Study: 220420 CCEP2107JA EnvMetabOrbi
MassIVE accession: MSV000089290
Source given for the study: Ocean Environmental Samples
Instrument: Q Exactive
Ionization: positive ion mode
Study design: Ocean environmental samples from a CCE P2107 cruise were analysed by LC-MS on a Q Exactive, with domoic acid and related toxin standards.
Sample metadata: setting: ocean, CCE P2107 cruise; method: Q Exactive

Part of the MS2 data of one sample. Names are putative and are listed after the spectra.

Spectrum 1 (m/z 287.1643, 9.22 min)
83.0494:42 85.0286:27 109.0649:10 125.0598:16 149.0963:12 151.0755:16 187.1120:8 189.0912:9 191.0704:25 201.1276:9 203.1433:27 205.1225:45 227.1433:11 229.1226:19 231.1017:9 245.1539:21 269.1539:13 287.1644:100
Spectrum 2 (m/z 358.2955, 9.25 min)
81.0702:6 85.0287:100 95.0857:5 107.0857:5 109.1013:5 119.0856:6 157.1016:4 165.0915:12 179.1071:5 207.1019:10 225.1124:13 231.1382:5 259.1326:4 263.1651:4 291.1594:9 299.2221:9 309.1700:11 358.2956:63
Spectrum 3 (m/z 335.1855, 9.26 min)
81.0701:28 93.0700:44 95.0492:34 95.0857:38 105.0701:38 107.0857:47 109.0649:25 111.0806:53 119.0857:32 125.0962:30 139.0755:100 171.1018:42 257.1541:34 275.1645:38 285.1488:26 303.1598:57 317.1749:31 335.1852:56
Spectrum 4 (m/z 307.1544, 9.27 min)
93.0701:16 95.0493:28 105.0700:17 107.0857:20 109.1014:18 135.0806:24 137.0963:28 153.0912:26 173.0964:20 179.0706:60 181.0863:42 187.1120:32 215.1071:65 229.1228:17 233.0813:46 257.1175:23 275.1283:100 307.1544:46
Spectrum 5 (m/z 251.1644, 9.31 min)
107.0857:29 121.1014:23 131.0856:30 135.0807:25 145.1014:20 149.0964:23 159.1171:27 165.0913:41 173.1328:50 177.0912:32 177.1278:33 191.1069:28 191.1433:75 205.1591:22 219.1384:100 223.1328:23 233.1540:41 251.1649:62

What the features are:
1 (287.1643): The ion is C18H23O3+. (p = 0.99)
2 (358.2955): acylcarnitine; CAR 13:0; C20H39NO4; [M+H]+. Branching and the place of the chain on the backbone are not determined.
3 (335.1855): The ion is C19H27O5+.
4 (307.1544): C17H23O5+; most likely C17H22O5 as [M+H]+. No structure assigned.
5 (251.1644): C15H23O3+; most likely C15H22O3 as [M+H]+. No structure assigned. (p = 0.88)
